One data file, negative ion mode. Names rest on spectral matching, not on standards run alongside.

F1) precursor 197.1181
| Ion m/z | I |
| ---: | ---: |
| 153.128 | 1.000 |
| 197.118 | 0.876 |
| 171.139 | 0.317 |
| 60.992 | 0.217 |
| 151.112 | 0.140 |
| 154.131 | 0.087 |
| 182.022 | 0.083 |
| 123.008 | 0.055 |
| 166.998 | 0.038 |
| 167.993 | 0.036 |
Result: Ion formula C11H17O3-; adduct and structure open. Energy setting: 27.5.
Fragment ions: 197.118: precursor; 153.128: C10H17O-; 151.112: C10H15O-

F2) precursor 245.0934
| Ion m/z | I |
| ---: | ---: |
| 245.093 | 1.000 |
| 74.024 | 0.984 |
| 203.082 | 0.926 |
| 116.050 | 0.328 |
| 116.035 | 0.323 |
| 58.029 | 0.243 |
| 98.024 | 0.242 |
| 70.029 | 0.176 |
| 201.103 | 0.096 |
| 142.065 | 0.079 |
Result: Putatively N-Acetyltryptophan (C13H14N2O3, [M-H]-): CC(=O)NC(Cc1c[nH]c2ccccc12)C(=O)O. Energy setting: 27.5.
Fragment ions: 245.093: precursor; 203.082: C11H11N2O2-; 201.103: C12H13N2O-; 116.035: C4H6NO3- (*C(NC(C)=O)C(=O)O)

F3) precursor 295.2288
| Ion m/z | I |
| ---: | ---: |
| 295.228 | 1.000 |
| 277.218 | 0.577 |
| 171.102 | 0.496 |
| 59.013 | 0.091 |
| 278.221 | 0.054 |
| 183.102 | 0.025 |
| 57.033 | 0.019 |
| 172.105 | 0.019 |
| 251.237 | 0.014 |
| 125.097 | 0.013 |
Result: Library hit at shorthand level: FA 18:2;O | C18H32O3 | [M-H]-. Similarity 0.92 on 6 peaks. Energy setting: 27.5.
Fragment ions: 295.228: precursor; 277.218: C18H29O2-; 171.102: C9H15O3-

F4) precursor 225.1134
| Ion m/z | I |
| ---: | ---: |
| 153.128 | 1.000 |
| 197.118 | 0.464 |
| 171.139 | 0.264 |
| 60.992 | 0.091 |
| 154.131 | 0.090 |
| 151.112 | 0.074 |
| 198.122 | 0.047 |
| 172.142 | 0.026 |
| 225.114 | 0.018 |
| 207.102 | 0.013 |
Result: Ion formula C12H17O4-; adduct and structure open. Energy setting: 27.5.
Fragment ions: 225.114: precursor; 197.118: C11H17O3-; 153.128: C10H17O-; 151.112: C10H15O-

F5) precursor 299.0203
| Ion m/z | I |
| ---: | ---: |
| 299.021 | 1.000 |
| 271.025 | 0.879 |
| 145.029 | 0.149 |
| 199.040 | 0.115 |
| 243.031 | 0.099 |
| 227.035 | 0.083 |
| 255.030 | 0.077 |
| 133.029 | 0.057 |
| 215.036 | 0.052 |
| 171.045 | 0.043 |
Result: C15H7O7-; most likely C15H8O7 as [M-H]-. No structure assigned. Energy setting: 27.5.
Structure candidates for C15H8O7 [M-H]-, most likely first: O=c1c2c(O)cc(O)cc2oc2oc3cc(O)c(O)cc3c12 (in silico): 12%; Demethylwedelolactone, O=c1oc2cc(O)cc(O)c2c2oc3cc(O)c(O)cc3c12: 5%; Isodemethylwedelolactone, O=c1oc2c(O)cc(O)cc2c2oc3cc(O)c(O)cc3c12: 4%; other: 79%
Fragment ions: 299.021: precursor; 243.031: C13H7O5-; 227.035: C13H7O4-; 215.036: C12H7O4-; 199.040: C12H7O3-

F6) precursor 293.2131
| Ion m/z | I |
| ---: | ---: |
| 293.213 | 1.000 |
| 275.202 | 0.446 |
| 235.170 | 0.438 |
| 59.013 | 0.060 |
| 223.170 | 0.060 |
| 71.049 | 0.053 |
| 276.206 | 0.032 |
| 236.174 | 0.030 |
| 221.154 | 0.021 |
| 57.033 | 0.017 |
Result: Ion formula C18H29O3-; adduct and structure open. Likely class: Fatty Acyls. Energy setting: 27.5.
Fragment ions: 293.213: precursor; 275.202: C18H27O2-; 235.170: C15H23O2-; 223.170: C14H23O2-

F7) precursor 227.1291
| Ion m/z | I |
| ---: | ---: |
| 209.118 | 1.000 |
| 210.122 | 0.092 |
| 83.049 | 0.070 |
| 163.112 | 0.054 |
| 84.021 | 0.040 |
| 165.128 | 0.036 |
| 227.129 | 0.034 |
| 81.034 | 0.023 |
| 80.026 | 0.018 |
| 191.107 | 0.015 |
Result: Ion formula C12H19O4-; adduct and structure open. Energy setting: 27.5.
Fragment ions: 227.129: precursor; 209.118: C12H17O3-; 163.112: C11H15O-

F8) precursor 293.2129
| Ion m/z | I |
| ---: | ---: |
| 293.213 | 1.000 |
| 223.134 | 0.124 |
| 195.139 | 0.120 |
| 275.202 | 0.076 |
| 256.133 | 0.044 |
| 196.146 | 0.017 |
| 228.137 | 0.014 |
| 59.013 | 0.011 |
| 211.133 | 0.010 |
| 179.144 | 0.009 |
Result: [M-H]- of FA 18:3;O, C18H30O3; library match, given at the level the spectrum supports. Only the carbons, unsaturation and extra oxygens of the chain are known. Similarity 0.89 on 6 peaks. Energy setting: 27.5.
Fragment ions: 293.213: precursor; 275.202: C18H27O2-; 223.134: C13H19O3-; 195.139: C12H19O2-; 179.144: C12H19O-

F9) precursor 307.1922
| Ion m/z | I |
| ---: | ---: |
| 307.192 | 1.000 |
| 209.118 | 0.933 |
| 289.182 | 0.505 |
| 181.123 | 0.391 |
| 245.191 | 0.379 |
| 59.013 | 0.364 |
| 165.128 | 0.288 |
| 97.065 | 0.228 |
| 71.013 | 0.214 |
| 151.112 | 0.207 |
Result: C18H27O4-; most likely C18H28O4 as [M-H]-. No structure assigned. Energy setting: 27.5.
Fragment ions: 307.192: precursor; 289.182: C18H25O3-; 245.191: C17H25O-; 209.118: C12H17O3-; 181.123: C11H17O2-; 165.128: C11H17O-; 151.112: C10H15O-

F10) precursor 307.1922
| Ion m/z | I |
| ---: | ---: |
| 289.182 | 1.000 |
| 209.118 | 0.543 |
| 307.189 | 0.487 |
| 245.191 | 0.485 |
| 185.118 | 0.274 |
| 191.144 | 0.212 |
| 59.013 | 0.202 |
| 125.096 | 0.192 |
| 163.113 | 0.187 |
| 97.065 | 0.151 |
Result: C18H27O4-; most likely C18H28O4 as [M-H]-. No structure assigned. Energy setting: 27.5.
Fragment ions: 307.189: precursor; 289.182: C18H25O3-; 245.191: C17H25O-; 209.118: C12H17O3-; 191.144: C13H19O-; 185.118: C10H17O3-; 163.113: C11H15O-; 125.096: C8H13O-

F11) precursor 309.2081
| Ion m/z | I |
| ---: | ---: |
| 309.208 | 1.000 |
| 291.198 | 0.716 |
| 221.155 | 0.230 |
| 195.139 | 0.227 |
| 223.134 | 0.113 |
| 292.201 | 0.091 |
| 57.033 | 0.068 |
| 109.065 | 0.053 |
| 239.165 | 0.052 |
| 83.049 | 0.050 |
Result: Ion formula C18H29O4-; adduct and structure open. Likely class: Fatty Acyls. Energy setting: 27.5.
Fragment ions: 309.208: precursor; 291.198: C18H27O3-; 239.165: C14H23O3-; 223.134: C13H19O3-; 221.155: C14H21O2-; 195.139: C12H19O2-

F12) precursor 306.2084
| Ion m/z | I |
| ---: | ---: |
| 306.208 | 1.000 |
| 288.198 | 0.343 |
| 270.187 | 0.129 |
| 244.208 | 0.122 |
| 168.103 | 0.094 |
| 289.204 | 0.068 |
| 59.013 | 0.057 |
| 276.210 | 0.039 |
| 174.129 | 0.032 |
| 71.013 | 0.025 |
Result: C18H28NO3-; most likely C18H29NO3 as [M-H]-. No structure assigned. Energy setting: 27.5.
Structure candidates for C18H29NO3 [M-H]-, most likely first: CCC=CCC=CC=CC(CCCCCCCC(=O)O)N=O (in silico): 7%; 10-nitrooctadeca-9,12,15-trienal, CCC=CCC=CCC(=CCCCCCCCC=O)[N+](=O)[O-]: 5%; 9-nitrooctadeca-9,12,15-trienal, CCC=CCC=CCC=C(CCCCCCCC=O)[N+](=O)[O-]: 4%; other: 84%
Fragment ions: 306.208: precursor; 289.204: C18H27NO2-•; 288.198: C18H26NO2-; 270.187: C18H24NO-; 244.208: C17H26N-; 174.129: C12H16N-; 168.103: C9H14NO2-

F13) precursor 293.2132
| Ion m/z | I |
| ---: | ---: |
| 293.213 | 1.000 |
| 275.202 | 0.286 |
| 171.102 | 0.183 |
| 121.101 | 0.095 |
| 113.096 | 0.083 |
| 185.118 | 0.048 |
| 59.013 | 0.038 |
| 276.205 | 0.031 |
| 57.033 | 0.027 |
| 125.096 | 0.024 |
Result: Ion formula C18H29O3-; adduct and structure open. Likely class: Fatty Acyls. Energy setting: 27.5.
Fragment ions: 293.213: precursor; 275.202: C18H27O2-; 171.102: C9H15O3-; 125.096: C8H13O-; 121.101: C9H13-

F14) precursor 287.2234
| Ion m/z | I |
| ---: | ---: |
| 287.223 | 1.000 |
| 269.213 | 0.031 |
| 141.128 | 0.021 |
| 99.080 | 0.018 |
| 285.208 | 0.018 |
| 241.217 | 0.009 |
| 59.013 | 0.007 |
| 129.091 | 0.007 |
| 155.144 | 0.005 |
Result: Ion formula C16H31O4-; adduct and structure open. Energy setting: 27.5.
Fragment ions: 287.223: precursor; 269.213: C16H29O3-; 241.217: C15H29O2-; 155.144: C10H19O-; 141.128: C9H17O-; 129.091: C7H13O2-

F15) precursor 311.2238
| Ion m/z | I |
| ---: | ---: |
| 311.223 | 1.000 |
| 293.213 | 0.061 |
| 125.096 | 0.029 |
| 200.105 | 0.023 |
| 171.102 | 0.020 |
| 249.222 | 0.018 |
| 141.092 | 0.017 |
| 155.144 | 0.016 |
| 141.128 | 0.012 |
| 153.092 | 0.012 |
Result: Ion formula C18H31O4-; adduct and structure open. Energy setting: 27.5.
Fragment ions: 311.223: precursor; 293.213: C18H29O3-; 171.102: C9H15O3-; 155.144: C10H19O-; 153.092: C9H13O2-; 141.092: C8H13O2-

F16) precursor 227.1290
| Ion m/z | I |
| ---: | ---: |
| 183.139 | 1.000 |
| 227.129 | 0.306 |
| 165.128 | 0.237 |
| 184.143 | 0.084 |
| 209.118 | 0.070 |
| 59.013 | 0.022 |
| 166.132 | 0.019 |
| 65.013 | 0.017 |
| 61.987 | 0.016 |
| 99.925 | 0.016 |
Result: Ion formula C12H19O4-; adduct and structure open. Energy setting: 27.5.
Fragment ions: 227.129: precursor; 209.118: C12H17O3-; 183.139: C11H19O2-; 165.128: C11H17O-

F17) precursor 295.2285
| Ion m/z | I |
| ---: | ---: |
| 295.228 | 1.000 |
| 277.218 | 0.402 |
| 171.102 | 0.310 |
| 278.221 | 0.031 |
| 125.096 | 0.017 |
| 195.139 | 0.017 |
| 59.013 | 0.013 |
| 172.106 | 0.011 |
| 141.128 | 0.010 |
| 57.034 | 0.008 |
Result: Ion formula C18H31O3-; adduct and structure open. Energy setting: 27.5.
Fragment ions: 295.228: precursor; 277.218: C18H29O2-; 195.139: C12H19O2-; 171.102: C9H15O3-

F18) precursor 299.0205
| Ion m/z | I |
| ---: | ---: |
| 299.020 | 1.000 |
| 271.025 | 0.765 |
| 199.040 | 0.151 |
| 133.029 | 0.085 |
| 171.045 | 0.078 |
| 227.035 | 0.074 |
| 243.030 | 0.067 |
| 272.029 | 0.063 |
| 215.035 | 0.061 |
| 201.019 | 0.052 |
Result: C15H7O7-; most likely C15H8O7 as [M-H]-. No structure assigned. Energy setting: 27.5.
Structure candidates for C15H8O7 [M-H]-, most likely first: O=c1c2c(O)cc(O)cc2oc2oc3cc(O)c(O)cc3c12 (in silico): 12%; Demethylwedelolactone, O=c1oc2cc(O)cc(O)c2c2oc3cc(O)c(O)cc3c12: 5%; Isodemethylwedelolactone, O=c1oc2c(O)cc(O)cc2c2oc3cc(O)c(O)cc3c12: 4%; other: 79%
Fragment ions: 299.020: precursor; 243.030: C13H7O5-; 227.035: C13H7O4-; 215.035: C12H7O4-; 199.040: C12H7O3-

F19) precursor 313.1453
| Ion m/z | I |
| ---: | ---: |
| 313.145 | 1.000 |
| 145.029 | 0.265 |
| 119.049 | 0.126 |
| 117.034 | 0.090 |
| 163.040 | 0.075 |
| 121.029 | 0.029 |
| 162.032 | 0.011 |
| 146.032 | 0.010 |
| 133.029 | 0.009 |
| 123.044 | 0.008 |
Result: C19H21O4-; most likely C19H22O4 as [M-H]-. No structure assigned. Energy setting: 27.5.
Fragment ions: 313.145: precursor; 163.040: C9H7O3-; 145.029: C9H5O2-; 119.049: C8H7O-

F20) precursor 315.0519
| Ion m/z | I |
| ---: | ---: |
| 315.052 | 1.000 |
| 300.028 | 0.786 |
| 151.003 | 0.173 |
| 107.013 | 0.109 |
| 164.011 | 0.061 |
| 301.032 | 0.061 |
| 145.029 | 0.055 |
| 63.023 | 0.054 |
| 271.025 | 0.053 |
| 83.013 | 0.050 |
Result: C16H12O7, seen as [M-H]-. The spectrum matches Isorhamnetin, COc1cc(-c2oc3cc(O)cc(O)c3c(=O)c2O)ccc1O (MSI level 2). The isomer Tamarixetin (COc1ccc(-c2oc3cc(O)cc(O)c3c(=O)c2O)cc1O) fits about as well. Energy setting: 27.5.
Fragment ions: 315.052: precursor; 300.028: C15H8O7-•

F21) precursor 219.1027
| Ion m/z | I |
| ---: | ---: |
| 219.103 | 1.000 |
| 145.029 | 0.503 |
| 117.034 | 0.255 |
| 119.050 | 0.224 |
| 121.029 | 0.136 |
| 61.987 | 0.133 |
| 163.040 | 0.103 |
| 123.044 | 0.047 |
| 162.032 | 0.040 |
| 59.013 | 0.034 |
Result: Ion formula C13H15O3-; adduct and structure open. Energy setting: 27.5.
Fragment ions: 219.103: precursor; 163.040: C9H7O3-; 145.029: C9H5O2-; 123.044: C7H7O2-; 121.029: C7H5O2-; 119.050: C8H7O-; 117.034: C8H5O-

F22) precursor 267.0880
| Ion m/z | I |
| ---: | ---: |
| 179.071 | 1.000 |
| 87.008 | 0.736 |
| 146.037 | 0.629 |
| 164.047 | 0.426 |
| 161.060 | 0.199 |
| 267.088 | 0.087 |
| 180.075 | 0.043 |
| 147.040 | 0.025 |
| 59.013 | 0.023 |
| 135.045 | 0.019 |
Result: Ion formula C13H15O6-; adduct and structure open. Energy setting: 27.5.
Fragment ions: 267.088: precursor; 179.071: C10H11O3-; 164.047: C9H8O3-•; 161.060: C10H9O2-; 146.037: C9H6O2-•

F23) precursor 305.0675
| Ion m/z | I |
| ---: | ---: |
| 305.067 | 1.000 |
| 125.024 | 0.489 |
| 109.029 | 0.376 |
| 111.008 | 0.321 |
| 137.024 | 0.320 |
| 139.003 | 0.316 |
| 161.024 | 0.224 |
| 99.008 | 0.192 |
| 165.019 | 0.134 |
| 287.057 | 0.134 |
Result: Ion formula C15H13O7-; adduct and structure open. Energy setting: 27.5.
Fragment ions: 305.067: precursor; 287.057: C15H11O6-; 165.019: C8H5O4-; 161.024: C9H5O3-; 137.024: C7H5O3-; 125.024: C6H5O3-; 111.008: C5H3O3-; 109.029: C6H5O2-

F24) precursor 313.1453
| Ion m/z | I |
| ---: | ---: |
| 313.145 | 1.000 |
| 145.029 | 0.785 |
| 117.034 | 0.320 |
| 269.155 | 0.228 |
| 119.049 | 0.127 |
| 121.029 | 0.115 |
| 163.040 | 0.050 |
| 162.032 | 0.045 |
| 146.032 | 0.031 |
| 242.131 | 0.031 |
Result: C19H21O4-; most likely C19H22O4 as [M-H]-. No structure assigned. Likely class: Cinnamic acids and derivatives. Energy setting: 27.5.
Fragment ions: 313.145: precursor; 269.155: C18H21O2-; 163.040: C9H7O3-; 145.029: C9H5O2-; 121.029: C7H5O2-; 119.049: C8H7O-; 117.034: C8H5O-

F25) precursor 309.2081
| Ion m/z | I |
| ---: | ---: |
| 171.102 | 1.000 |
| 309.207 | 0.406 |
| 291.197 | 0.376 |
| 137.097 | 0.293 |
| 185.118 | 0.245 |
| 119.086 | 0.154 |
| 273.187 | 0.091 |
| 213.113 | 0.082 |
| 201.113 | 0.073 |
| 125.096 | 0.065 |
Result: Ion formula C18H29O4-; adduct and structure open. Energy setting: 27.5.
Fragment ions: 309.207: precursor; 291.197: C18H27O3-; 273.187: C18H25O2-; 213.113: C11H17O4-; 201.113: C10H17O4-; 185.118: C10H17O3-; 171.102: C9H15O3-; 137.097: C9H13O-; 125.096: C8H13O-; 119.086: C9H11-

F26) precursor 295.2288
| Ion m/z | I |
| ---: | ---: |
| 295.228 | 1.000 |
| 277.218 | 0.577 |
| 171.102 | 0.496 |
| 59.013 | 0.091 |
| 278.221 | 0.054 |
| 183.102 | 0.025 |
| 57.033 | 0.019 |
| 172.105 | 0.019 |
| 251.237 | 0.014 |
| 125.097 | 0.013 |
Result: Lipid FA 18:2;O (C18H32O3, [M-H]-), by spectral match. The places of the oxygens and of any double bond are not determined. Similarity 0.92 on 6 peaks. Energy setting: 27.5.
Fragment ions: 295.228: precursor; 277.218: C18H29O2-; 171.102: C9H15O3-

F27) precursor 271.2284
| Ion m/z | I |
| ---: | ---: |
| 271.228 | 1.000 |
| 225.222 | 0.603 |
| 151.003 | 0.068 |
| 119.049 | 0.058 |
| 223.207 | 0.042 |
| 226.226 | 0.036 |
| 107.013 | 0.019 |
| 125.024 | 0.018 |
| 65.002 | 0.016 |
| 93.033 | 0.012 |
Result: Ion formula C16H31O3-; adduct and structure open. Energy setting: 27.5.
Fragment ions: 271.228: precursor; 225.222: C15H29O-; 223.207: C15H27O-

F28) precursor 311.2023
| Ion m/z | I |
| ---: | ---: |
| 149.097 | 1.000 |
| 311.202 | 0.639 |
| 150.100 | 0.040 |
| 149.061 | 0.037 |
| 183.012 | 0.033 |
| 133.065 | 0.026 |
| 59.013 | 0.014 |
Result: C21H27O2-; most likely C21H28O2 as [M-H]-. No structure assigned. Energy setting: 27.5.
Structure candidates for C21H28O2 [M-H]-, most likely first: 4-tert-butyl-2-[(5-tert-butyl-2-hydroxyphenyl)methyl]phenol, CC(C)(C)c1ccc(O)c(Cc2cc(C(C)(C)C)ccc2O)c1: 13%; Cc1ccc(C(C)C)c(O)c1Cc1c(C)ccc(C(C)C)c1O: 9%; 2-tert-butyl-6-[(3-tert-butyl-2-hydroxyphenyl)methyl]phenol, CC(C)(C)c1cccc(Cc2cccc(C(C)(C)C)c2O)c1O: 5%; 4-butan-2-yl-2-[(5-butan-2-yl-2-hydroxyphenyl)methyl]phenol, CCC(C)c1ccc(O)c(Cc2cc(C(C)CC)ccc2O)c1: 4%; Cc1cc(Cc2cc(C)c(C(C)C)cc2O)c(O)cc1C(C)C: 3%; other: 66%
Fragment ions: 311.202: precursor; 149.097: C10H13O-

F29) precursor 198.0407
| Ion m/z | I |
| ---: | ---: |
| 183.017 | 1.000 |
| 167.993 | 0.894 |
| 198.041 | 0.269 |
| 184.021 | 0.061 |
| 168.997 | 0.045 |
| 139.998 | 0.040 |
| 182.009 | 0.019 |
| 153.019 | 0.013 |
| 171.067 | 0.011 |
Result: C8H8NO5-; most likely C8H9NO5 as [M-H]-. No structure assigned. Energy setting: 27.5.
Structure candidates for C8H9NO5 [M-H]-, most likely first: 2,6-dimethoxy-4-nitrophenol, COc1cc([N+](=O)[O-])cc(OC)c1O: 10%; 2,3-dimethoxy-4-nitrophenol, COc1c(O)ccc([N+](=O)[O-])c1OC: 3%; other: 87%
Fragment ions: 198.041: precursor; 183.017: C7H5NO5-•

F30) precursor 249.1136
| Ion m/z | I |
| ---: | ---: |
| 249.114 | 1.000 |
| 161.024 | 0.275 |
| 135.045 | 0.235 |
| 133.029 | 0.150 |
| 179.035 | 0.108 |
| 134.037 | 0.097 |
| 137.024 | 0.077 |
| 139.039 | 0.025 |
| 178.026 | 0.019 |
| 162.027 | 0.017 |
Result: C14H17O4-; most likely C14H18O4 as [M-H]-. No structure assigned. Energy setting: 27.5.
Fragment ions: 249.114: precursor; 179.035: C9H7O4-; 161.024: C9H5O3-; 139.039: C7H7O3-; 137.024: C7H5O3-; 135.045: C8H7O2-; 134.037: C8H6O2-•; 133.029: C8H5O2-

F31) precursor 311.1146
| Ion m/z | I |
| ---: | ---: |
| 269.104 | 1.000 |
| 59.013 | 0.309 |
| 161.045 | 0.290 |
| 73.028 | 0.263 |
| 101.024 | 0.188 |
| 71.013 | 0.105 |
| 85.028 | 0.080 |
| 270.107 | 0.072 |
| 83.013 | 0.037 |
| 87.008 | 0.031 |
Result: C15H19O7-; most likely C15H20O7 as [M-H]-. No structure assigned. Energy setting: 27.5.
Structure candidates for C15H20O7 [M-H]-, most likely first: CC(=O)OCC1OC(OCc2ccccc2)C(O)C(O)C1O: 47%; other: 53%
Fragment ions: 269.104: C13H17O6-; 161.045: C6H9O5-

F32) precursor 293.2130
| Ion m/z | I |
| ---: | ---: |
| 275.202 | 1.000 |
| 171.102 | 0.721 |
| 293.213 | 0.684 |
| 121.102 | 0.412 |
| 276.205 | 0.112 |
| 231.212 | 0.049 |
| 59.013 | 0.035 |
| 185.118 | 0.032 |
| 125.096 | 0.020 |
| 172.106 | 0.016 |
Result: FA 18:3;O, C18H30O3, [M-H]- (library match). Only the carbons, unsaturation and extra oxygens of the chain are known. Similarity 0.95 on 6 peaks. Energy setting: 27.5.
Fragment ions: 293.213: precursor; 275.202: C18H27O2-; 231.212: C17H27-; 185.118: C10H17O3-; 171.102: C9H15O3-; 121.102: C9H13-

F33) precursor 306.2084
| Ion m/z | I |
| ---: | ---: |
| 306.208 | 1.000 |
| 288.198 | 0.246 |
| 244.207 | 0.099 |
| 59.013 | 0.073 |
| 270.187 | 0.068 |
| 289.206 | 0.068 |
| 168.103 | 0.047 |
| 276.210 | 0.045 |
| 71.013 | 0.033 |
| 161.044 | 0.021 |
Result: C18H28NO3-; most likely C18H29NO3 as [M-H]-. No structure assigned. Energy setting: 27.5.
Structure candidates for C18H29NO3 [M-H]-, most likely first: CCC=CCC=CC=CC(CCCCCCCC(=O)O)N=O (in silico): 7%; 10-nitrooctadeca-9,12,15-trienal, CCC=CCC=CCC(=CCCCCCCCC=O)[N+](=O)[O-]: 5%; 9-nitrooctadeca-9,12,15-trienal, CCC=CCC=CCC=C(CCCCCCCC=O)[N+](=O)[O-]: 4%; other: 84%
Fragment ions: 306.208: precursor; 289.206: C18H27NO2-•; 288.198: C18H26NO2-; 270.187: C18H24NO-; 244.207: C17H26N-; 168.103: C9H14NO2-

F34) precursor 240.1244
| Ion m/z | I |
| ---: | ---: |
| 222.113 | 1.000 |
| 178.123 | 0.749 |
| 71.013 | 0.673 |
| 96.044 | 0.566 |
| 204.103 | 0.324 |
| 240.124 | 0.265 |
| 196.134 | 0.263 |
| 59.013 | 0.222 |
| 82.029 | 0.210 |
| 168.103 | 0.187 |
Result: Ion formula C12H18NO4-; adduct and structure open. Energy setting: 27.5.
Fragment ions: 240.124: precursor; 222.113: C12H16NO3-; 204.103: C12H14NO2-; 196.134: C11H18NO2-; 178.123: C11H16NO-; 168.103: C9H14NO2-

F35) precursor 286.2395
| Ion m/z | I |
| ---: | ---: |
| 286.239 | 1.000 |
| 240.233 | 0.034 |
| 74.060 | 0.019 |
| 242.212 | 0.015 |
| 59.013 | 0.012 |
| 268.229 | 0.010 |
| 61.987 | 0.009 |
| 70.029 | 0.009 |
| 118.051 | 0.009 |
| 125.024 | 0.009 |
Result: Ion formula C16H32NO3-; adduct and structure open. Energy setting: 27.5.
Fragment ions: 286.239: precursor; 268.229: C16H30NO2-; 242.212: C14H28NO2-; 240.233: C15H30NO-; 118.051: C4H8NO3-

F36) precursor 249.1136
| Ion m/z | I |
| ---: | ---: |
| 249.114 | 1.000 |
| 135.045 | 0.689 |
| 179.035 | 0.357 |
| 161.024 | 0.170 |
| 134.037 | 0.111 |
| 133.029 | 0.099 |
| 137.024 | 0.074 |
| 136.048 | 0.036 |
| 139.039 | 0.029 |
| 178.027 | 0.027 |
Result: C14H17O4-; most likely C14H18O4 as [M-H]-. No structure assigned. Likely class: Cinnamic acids and derivatives. Energy setting: 27.5.
Fragment ions: 249.114: precursor; 179.035: C9H7O4-; 161.024: C9H5O3-; 139.039: C7H7O3-; 137.024: C7H5O3-; 135.045: C8H7O2-; 134.037: C8H6O2-•; 133.029: C8H5O2-

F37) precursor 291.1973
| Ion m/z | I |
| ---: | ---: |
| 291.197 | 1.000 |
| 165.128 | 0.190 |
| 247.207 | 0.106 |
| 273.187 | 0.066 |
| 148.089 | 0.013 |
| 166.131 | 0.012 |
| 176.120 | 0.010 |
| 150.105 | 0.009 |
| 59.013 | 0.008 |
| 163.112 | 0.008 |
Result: C18H27O3-; most likely C18H28O3 as [M-H]-. No structure assigned. Energy setting: 27.5.
Structure candidates for C18H28O3 [M-H]-, most likely first: 8-[3-oxo-2-[(E)-pent-2-enyl]cyclopenten-1-yl]octanoic acid, CCC=CCC1=C(CCCCCCCC(=O)O)CCC1=O: 28%; 10-OPDA, CCC=CCC1C=CC(=O)C1CCCCCCCC(=O)O: 12%; CCCCC=CC1CCC(=O)C1CC=CCCCC(=O)O: 4%; other: 56%
Fragment ions: 291.197: precursor; 273.187: C18H25O2-; 247.207: C17H27O-; 165.128: C11H17O-; 163.112: C11H15O-

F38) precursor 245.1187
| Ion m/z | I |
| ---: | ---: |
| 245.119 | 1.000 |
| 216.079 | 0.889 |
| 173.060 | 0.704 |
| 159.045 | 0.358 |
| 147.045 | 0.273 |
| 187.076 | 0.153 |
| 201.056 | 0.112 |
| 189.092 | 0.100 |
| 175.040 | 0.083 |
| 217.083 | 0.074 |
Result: C15H17O3-; most likely C15H18O3 as [M-H]-. No structure assigned. Energy setting: 27.5.
Fragment ions: 245.119: precursor; 216.079: C13H12O3-•; 201.056: C12H9O3-; 189.092: C12H13O2-; 187.076: C12H11O2-; 175.040: C10H7O3-; 173.060: C11H9O2-; 159.045: C10H7O2-; 147.045: C9H7O2-

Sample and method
Study organism: Michelia maudiae
Mass spectrometer: Q Exactive
Title: Reference metabolome of Michelia maudiae, several tissues, redundant spectra removed
